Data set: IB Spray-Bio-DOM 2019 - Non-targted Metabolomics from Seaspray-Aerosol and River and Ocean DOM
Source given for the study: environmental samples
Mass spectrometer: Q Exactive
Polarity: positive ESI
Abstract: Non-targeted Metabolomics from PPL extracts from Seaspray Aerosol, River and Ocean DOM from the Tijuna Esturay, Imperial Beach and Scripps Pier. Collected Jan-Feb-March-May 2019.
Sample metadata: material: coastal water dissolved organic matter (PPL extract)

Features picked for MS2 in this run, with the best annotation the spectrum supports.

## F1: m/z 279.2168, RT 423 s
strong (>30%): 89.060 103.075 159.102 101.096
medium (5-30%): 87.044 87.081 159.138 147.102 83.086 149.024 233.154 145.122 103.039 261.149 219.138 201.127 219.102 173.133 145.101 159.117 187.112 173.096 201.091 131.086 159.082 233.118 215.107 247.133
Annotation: C14H31O5+; most likely C14H30O5 as [M+H]+. No structure assigned. Likely class: Organooxygen compounds. (p = 0.94).
Fragment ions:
- 159.138 C9H19O2+ (C5H12O3 lost)
- 147.102 C7H15O3+ (C7H16O2 lost)
- 145.122 C8H17O2+ (C6H14O3 lost)
- 145.101 C11H13+ (C3H18O5 lost)
- 131.086 C10H11+ (C4H20O5 lost)
- 103.075 C5H11O2+ (C9H20O3 lost)
- 103.039 C4H7O3+ (C10H24O2 lost)
- 101.096 C6H13O+ (C8H18O4 lost)
- 89.060 C4H9O2+ (C10H22O3 lost)
- 87.081 C5H11O+ (C9H20O4 lost)
- 87.044 C4H7O2+ (C10H24O3 lost)
- 83.086 C6H11+ (C8H20O5 lost)

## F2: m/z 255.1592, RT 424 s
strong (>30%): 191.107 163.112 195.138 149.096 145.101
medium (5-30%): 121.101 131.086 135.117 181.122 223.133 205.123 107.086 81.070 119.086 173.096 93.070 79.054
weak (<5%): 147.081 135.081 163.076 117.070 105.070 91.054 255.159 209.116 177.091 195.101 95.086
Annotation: Ion formula C14H23O4+; adduct and structure open. (p = 1.00).
Fragment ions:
- 255.159 C14H23O4+ precursor
- 223.133 C13H19O3+ (CH4O lost)
- 205.123 C13H17O2+ (CH6O2 lost)
- 195.138 C12H19O2+ (C2H4O2 lost)
- 191.107 C12H15O2+ (C2H8O2 lost)
- 181.122 C11H17O2+ (C3H6O2 lost)
- 173.096 C12H13O+ (C2H10O3 lost)
- 163.112 C11H15O+ (C3H8O3 lost)
- 149.096 C10H13O+ (C4H10O3 lost)
- 145.101 C11H13+ (C3H10O4 lost)
- 135.117 C10H15+ (C4H8O4 lost)
- 131.086 C10H11+ (C4H12O4 lost)
- 121.101 C9H13+ (C5H10O4 lost)
- 119.086 C9H11+ (C5H12O4 lost)
- 107.086 C8H11+ (C6H12O4 lost)
- 93.070 C7H9+ (C7H14O4 lost)
- 81.070 C6H9+ (C8H14O4 lost)
- 79.054 C6H7+ (C8H16O4 lost)

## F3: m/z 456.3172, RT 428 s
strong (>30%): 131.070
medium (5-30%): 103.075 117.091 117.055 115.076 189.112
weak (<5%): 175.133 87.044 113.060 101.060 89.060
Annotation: C21H46NO9+; most likely C21H42O9 as [M+NH4]+. No structure assigned. (p = 0.91).
Fragment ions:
- 189.112 C9H17O4+
- 175.133 C9H19O3+
- 131.070 C6H11O3+
- 117.091 C6H13O2+
- 117.055 C5H9O3+
- 115.076 C6H11O2+
- 103.075 C5H11O2+

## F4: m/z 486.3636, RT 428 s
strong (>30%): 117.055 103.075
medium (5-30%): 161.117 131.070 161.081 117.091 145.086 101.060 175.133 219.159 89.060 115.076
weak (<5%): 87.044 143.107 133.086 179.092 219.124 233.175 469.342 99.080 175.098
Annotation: C23H52NO9+; most likely C23H48O9 as [M+NH4]+. No structure assigned. (p = 0.91).
Fragment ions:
- 219.159 C11H23O4+
- 175.133 C9H19O3+
- 161.117 C8H17O3+
- 161.081 C7H13O4+
- 145.086 C7H13O3+
- 143.107 C8H15O2+
- 131.070 C6H11O3+
- 117.091 C6H13O2+
- 117.055 C5H9O3+
- 115.076 C6H11O2+
- 103.075 C5H11O2+
- 101.060 C5H9O2+
- 89.060 C4H9O2+
- 87.044 C4H7O2+

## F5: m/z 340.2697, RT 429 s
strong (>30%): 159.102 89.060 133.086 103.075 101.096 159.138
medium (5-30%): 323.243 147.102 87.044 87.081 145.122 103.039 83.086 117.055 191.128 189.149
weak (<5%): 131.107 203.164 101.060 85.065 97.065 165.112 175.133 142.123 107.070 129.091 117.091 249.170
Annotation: C16H38NO6+; most likely C16H34O6 as [M+NH4]+. No structure assigned. Likely class: Organooxygen compounds. (p = 0.95).
Fragment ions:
- 323.243 C16H35O6+ (NH3 lost)
- 159.138 C9H19O2+ (C7H19NO4 lost)
- 159.102 C8H15O3+ (C8H23NO3 lost)
- 147.102 C7H15O3+ (C9H23NO3 lost)
- 145.122 C8H17O2+ (C8H21NO4 lost)
- 131.107 C7H15O2+
- 117.055 C5H9O3+
- 103.075 C5H11O2+
- 103.039 C4H7O3+
- 101.096 C6H13O+
- 89.060 C4H9O2+
- 87.081 C5H11O+
- 87.044 C4H7O2+
- 83.086 C6H11+

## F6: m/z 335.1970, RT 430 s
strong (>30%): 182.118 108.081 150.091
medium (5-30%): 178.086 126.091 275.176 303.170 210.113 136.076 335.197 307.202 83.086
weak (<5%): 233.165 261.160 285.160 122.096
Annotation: Ion formula C18H27N2O4+; adduct and structure open. (p = 0.97).
Fragment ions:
- 335.197 C18H27N2O4+ precursor
- 307.202 C17H27N2O3+ (CO lost)
- 303.170 C17H23N2O3+ (CH4O lost)
- 275.176 C16H23N2O2+ (C2H4O2 lost)
- 210.113 C11H16NO3+ (C7H11NO lost)
- 182.118 C10H16NO2+ (C8H11NO2 lost)
- 178.086 C10H12NO2+ (C8H15NO2 lost)
- 150.091 C9H12NO+ (C9H15NO3 lost)
- 136.076 C8H10NO+ (C10H17NO3 lost)
- 126.091 C7H12NO+
- 108.081 C7H10N+
- 83.086 C6H11+

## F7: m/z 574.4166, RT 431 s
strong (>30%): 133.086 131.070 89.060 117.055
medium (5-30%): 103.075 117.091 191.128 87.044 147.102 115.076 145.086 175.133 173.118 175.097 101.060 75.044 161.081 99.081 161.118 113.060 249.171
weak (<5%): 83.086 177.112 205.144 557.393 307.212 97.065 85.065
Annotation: C27H60NO11+; most likely C27H56O11 as [M+NH4]+. No structure assigned. (p = 0.95).
Fragment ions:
- 249.171 C12H25O5+
- 191.128 C9H19O4+
- 175.133 C9H19O3+
- 175.097 C8H15O4+
- 173.118 C9H17O3+
- 161.118 C8H17O3+
- 161.081 C7H13O4+
- 147.102 C7H15O3+
- 145.086 C7H13O3+
- 131.070 C6H11O3+
- 117.091 C6H13O2+
- 117.055 C5H9O3+
- 115.076 C6H11O2+
- 113.060 C6H9O2+
- 103.075 C5H11O2+
- 101.060 C5H9O2+
- 99.081 C6H11O+
- 89.060 C4H9O2+
- 87.044 C4H7O2+
- 75.044 C3H7O2+

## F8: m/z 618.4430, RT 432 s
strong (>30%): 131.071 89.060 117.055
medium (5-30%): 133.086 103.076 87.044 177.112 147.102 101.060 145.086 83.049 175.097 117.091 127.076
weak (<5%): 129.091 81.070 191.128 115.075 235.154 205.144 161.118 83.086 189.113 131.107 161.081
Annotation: C29H64NO12+; most likely C29H60O12 as [M+NH4]+. No structure assigned. (p = 0.96).
Fragment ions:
- 191.128 C9H19O4+
- 177.112 C8H17O4+
- 175.097 C8H15O4+
- 147.102 C7H15O3+
- 145.086 C7H13O3+
- 131.071 C6H11O3+
- 129.091 C7H13O2+
- 127.076 C7H11O2+
- 117.091 C6H13O2+
- 117.055 C5H9O3+
- 103.076 C5H11O2+
- 101.060 C5H9O2+
- 89.060 C4H9O2+
- 87.044 C4H7O2+
- 83.049 C5H7O+
- 81.070 C6H9+

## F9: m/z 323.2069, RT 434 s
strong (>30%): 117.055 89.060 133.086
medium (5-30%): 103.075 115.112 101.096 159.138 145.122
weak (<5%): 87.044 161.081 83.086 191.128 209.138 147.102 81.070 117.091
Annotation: C15H31O7+; most likely C15H30O7 as [M+H]+. No structure assigned. (p = 0.97).
Chance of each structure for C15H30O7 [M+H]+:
- CCCCOCCOCCOCCOCCOCC(=O)OC (47%)
- CCCCOCCOCCOCCOCCOCCC(=O)O (3%)
- something else (50%)
Fragment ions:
- 159.138 C9H19O2+ (C6H12O5 lost)
- 145.122 C8H17O2+ (C7H14O5 lost)
- 117.055 C5H9O3+
- 115.112 C7H15O+
- 103.075 C5H11O2+
- 101.096 C6H13O+
- 89.060 C4H9O2+
- 87.044 C4H7O2+

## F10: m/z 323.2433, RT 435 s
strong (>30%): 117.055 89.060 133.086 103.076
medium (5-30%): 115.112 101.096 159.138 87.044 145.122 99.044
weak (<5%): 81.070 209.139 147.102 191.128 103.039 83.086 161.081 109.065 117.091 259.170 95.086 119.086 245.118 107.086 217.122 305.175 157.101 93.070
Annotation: C16H35O6+; most likely C16H34O6 as [M+H]+. No structure assigned. Likely class: Organooxygen compounds. (p = 0.98).
Chance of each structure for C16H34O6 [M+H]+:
- CCCCCOCCOCCOCCOCCOCCOC (18%)
- something else (82%)
Fragment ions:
- 209.139 C9H21O5+ (C7H14O lost)
- 159.138 C9H19O2+ (C7H16O4 lost)
- 147.102 C7H15O3+ (C9H20O3 lost)
- 145.122 C8H17O2+ (C8H18O4 lost)
- 117.055 C5H9O3+
- 115.112 C7H15O+
- 103.076 C5H11O2+
- 101.096 C6H13O+
- 99.044 C5H7O2+
- 89.060 C4H9O2+
- 87.044 C4H7O2+
- 81.070 C6H9+

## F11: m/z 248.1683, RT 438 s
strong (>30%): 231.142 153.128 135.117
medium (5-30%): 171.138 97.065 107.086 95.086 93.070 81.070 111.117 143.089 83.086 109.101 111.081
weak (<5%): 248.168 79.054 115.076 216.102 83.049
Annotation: Ion formula C12H26NO2S+; adduct and structure open. (p = 0.98).
Fragment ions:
- 248.168 C12H26NO2S+ precursor
- 231.142 C12H23O2S+ (NH3 lost)
- 171.138 C10H19O2+ (C2H7NS lost)
- 153.128 C10H17O+ (C2H9NOS lost)
- 143.089 C8H15S+ (C4H11NO2 lost)
- 135.117 C10H15+ (C2H11NO2S lost)
- 111.117 C8H15+ (C4H11NO2S lost)
- 111.081 C7H11O+ (C5H15NOS lost)
- 109.101 C8H13+ (C4H13NO2S lost)
- 107.086 C8H11+ (C4H15NO2S lost)
- 97.065 C6H9O+ (C6H17NOS lost)
- 95.086 C7H11+ (C5H15NO2S lost)
- 93.070 C7H9+ (C5H17NO2S lost)
- 83.086 C6H11+ (C6H15NO2S lost)
- 81.070 C6H9+ (C6H17NO2S lost)

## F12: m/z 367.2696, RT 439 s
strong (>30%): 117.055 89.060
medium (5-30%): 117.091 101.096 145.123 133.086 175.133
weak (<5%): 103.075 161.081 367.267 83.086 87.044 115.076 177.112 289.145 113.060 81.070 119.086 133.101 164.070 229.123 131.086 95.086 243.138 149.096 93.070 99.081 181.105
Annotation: C18H39O7+; most likely C18H38O7 as [M+H]+. No structure assigned. Likely class: Organooxygen compounds. (p = 0.93).
Fragment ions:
- 367.267 C18H39O7+ precursor
- 175.133 C9H19O3+ (C9H20O4 lost)
- 161.081 C7H13O4+
- 145.123 C8H17O2+
- 117.091 C6H13O2+
- 117.055 C5H9O3+
- 103.075 C5H11O2+
- 101.096 C6H13O+
- 89.060 C4H9O2+

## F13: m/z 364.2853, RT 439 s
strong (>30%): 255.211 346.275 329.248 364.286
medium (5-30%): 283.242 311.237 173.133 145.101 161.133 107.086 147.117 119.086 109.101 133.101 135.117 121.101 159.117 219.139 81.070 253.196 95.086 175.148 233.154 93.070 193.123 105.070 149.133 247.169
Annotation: Ion formula C22H38NO3+; adduct and structure open. Likely class: Steroids and steroid derivatives. (p = 1.00).
Fragment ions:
- 364.286 C22H38NO3+ precursor
- 346.275 C22H36NO2+ (H2O lost)
- 329.248 C22H33O2+ (H2O + NH3 lost)
- 311.237 C22H31O+ (2 H2O + NH3 lost)
- 283.242 C21H31+ (CH7NO3 lost)
- 255.211 C19H27+ (C3H11NO3 lost)
- 253.196 C19H25+ (C3H13NO3 lost)
- 247.169 C16H23O2+ (C6H15NO lost)
- 233.154 C15H21O2+ (C7H17NO lost)
- 219.139 C14H19O2+ (C8H19NO lost)
- 193.123 C12H17O2+ (C10H21NO lost)
- 175.148 C13H19+ (C9H19NO3 lost)
- 173.133 C13H17+ (C9H21NO3 lost)
- 161.133 C12H17+
- 159.117 C12H15+
- 149.133 C11H17+
- 147.117 C11H15+
- 145.101 C11H13+
- 135.117 C10H15+
- 121.101 C9H13+
- 119.086 C9H11+
- 109.101 C8H13+
- 107.086 C8H11+
- 105.070 C8H9+
- 95.086 C7H11+
- 93.070 C7H9+
- 81.070 C6H9+

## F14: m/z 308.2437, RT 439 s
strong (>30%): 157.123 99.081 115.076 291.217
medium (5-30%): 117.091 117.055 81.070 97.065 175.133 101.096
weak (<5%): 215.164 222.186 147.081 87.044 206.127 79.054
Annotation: C15H34NO5+; most likely C15H30O5 as [M+NH4]+. No structure assigned. (p = 0.90).
Fragment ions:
- 291.217 C15H31O5+ (NH3 lost)
- 215.164 C12H23O3+ (C3H11NO2 lost)
- 175.133 C9H19O3+ (C6H15NO2 lost)
- 157.123 C9H17O2+ (C6H17NO3 lost)
- 117.091 C6H13O2+ (C9H21NO3 lost)
- 117.055 C5H9O3+ (C10H25NO2 lost)
- 115.076 C6H11O2+ (C9H23NO3 lost)
- 101.096 C6H13O+
- 99.081 C6H11O+
- 97.065 C6H9O+
- 81.070 C6H9+

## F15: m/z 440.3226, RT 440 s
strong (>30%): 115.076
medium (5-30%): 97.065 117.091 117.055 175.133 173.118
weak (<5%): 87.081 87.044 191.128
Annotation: C21H46NO8+; most likely C21H42O8 as [M+NH4]+. No structure assigned. Likely class: Organooxygen compounds. (p = 0.98).
Chance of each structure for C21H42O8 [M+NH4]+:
- CC(O)COC(C)COC(C)COC(C)COC(C)COC(C)COCC1CO1 (in silico) (13%)
- something else (87%)
Fragment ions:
- 175.133 C9H19O3+
- 173.118 C9H17O3+
- 117.091 C6H13O2+
- 117.055 C5H9O3+
- 115.076 C6H11O2+
- 97.065 C6H9O+

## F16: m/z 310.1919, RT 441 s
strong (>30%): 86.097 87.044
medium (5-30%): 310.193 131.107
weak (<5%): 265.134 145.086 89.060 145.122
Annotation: [M+H]+ of C19H23N3O: Benzydamine, CN(C)CCCOc1nn(Cc2ccccc2)c2ccccc12. Likely class: Benzopyrazoles. (p = 1.00).
Chance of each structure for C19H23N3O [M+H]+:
- Benzydamine, CN(C)CCCOc1nn(Cc2ccccc2)c2ccccc12 (100%)
- something else (0%)
Fragment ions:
- 310.193 C19H24N3O+ precursor
- 265.134 C17H17N2O+ (C2H7N lost)
- 86.097 C5H12N+ (piece *CCCN(C)C)

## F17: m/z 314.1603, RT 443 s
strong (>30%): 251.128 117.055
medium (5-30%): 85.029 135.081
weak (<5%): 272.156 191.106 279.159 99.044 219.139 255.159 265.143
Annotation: Ion formula C15H24NO6+; adduct and structure open. (p = 0.99).
Fragment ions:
- 251.128 C14H19O4+ (CH5NO2 lost)
- 135.081 C9H11O+ (C6H13NO5 lost)
- 117.055 C5H9O3+ (C10H15NO3 lost)
- 85.029 C4H5O2+

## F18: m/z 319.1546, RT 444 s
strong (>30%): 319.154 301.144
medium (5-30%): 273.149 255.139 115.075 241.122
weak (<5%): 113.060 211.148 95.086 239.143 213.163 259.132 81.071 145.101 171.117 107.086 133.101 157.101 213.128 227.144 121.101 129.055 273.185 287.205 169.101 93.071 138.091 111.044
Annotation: C18H23O5+; most likely C18H22O5 as [M+H]+. No structure assigned. (p = 0.84).
Fragment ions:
- 319.154 C18H23O5+ precursor
- 301.144 C18H21O4+ (H2O lost)
- 273.149 C17H21O3+ (CH2O2 lost)
- 255.139 C17H19O2+ (CH2O2 + H2O lost)
- 241.122 C16H17O2+ (C2H6O3 lost)
- 239.143 C17H19O+ (CH4O4 lost)
- 213.163 C16H21+ (C2H2O5 lost)
- 211.148 C16H19+ (C2H4O5 lost)
- 171.117 C13H15+ (C5H8O5 lost)
- 145.101 C11H13+ (C7H10O5 lost)
- 115.075 C6H11O2+
- 113.060 C6H9O2+
- 107.086 C8H11+
- 95.086 C7H11+

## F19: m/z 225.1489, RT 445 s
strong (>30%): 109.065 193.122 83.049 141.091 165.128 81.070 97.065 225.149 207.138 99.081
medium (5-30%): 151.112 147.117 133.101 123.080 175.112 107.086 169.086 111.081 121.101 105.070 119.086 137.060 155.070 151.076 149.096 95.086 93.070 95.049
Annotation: C13H21O3+; most likely C13H20O3 as [M+H]+. No structure assigned. (p = 1.00).
Fragment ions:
- 225.149 C13H21O3+ precursor
- 207.138 C13H19O2+ (H2O lost)
- 193.122 C12H17O2+ (CH4O lost)
- 175.112 C12H15O+ (CH6O2 lost)
- 169.086 C9H13O3+ (C4H8 lost)
- 165.128 C11H17O+ (C2H4O2 lost)
- 155.070 C8H11O3+ (C5H10 lost)
- 151.112 C10H15O+ (C3H6O2 lost)
- 151.076 C9H11O2+ (C4H10O lost)
- 149.096 C10H13O+ (C3H8O2 lost)
- 147.117 C11H15+ (C2H6O3 lost)
- 141.091 C8H13O2+ (C5H8O lost)
- 137.060 C8H9O2+ (C5H12O lost)
- 123.080 C8H11O+ (C5H10O2 lost)
- 121.101 C9H13+ (C4H8O3 lost)
- 119.086 C9H11+ (C4H10O3 lost)
- 111.081 C7H11O+ (C6H10O2 lost)
- 109.065 C7H9O+ (C6H12O2 lost)
- 107.086 C8H11+ (C5H10O3 lost)
- 105.070 C8H9+ (C5H12O3 lost)
- 99.081 C6H11O+ (C7H10O2 lost)
- 97.065 C6H9O+ (C7H12O2 lost)
- 95.086 C7H11+ (C6H10O3 lost)
- 95.049 C6H7O+ (C7H14O2 lost)
- 93.070 C7H9+ (C6H12O3 lost)
- 83.049 C5H7O+ (C8H14O2 lost)
- 81.070 C6H9+ (C7H12O3 lost)

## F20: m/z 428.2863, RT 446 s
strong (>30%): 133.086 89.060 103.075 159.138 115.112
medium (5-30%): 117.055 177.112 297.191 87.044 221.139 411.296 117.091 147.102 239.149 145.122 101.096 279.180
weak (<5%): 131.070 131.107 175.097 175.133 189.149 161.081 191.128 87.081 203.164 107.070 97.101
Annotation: Ion formula C19H42NO9+; adduct and structure open. This ion alone may not settle the call. (p = 0.92).
Fragment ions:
- 297.191 C13H29O7+ (C6H13NO2 lost)
- 279.180 C13H27O6+ (C6H15NO3 lost)
- 239.149 C10H23O6+ (C9H19NO3 lost)
- 221.139 C10H21O5+
- 177.112 C8H17O4+
- 159.138 C9H19O2+
- 147.102 C7H15O3+
- 145.122 C8H17O2+
- 131.107 C7H15O2+
- 131.070 C6H11O3+
- 117.091 C6H13O2+
- 117.055 C5H9O3+
- 115.112 C7H15O+
- 103.075 C5H11O2+
- 101.096 C6H13O+
- 89.060 C4H9O2+
- 87.044 C4H7O2+

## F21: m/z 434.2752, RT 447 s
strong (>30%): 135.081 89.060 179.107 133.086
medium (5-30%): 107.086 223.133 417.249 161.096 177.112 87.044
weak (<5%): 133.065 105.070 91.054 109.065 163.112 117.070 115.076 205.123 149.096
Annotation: Not annotated.

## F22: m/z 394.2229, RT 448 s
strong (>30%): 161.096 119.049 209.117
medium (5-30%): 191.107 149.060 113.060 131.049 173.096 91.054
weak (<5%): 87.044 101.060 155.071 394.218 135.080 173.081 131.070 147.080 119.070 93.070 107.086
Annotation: C21H32NO6+; most likely C21H28O6 as [M+NH4]+. No structure assigned. Likely class: Benzene and substituted derivatives. (p = 0.96).
Chance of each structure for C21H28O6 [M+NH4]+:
- Bisphenol A bis(2,3-dihydroxypropyl) ether, CC(C)(c1ccc(OCC(O)CO)cc1)c1ccc(OCC(O)CO)cc1 (33%)
- CC(C)(c1ccccc1OCC(O)CO)c1ccccc1OCC(O)CO (4%)
- something else (63%)
Fragment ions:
- 209.117 C12H17O3+ (C9H15NO3 lost)
- 191.107 C12H15O2+
- 173.096 C12H13O+
- 161.096 C11H13O+
- 149.060 C9H9O2+
- 131.049 C9H7O+
- 119.049 C8H7O+
- 113.060 C6H9O2+
- 101.060 C5H9O2+
- 91.054 C7H7+
- 87.044 C4H7O2+
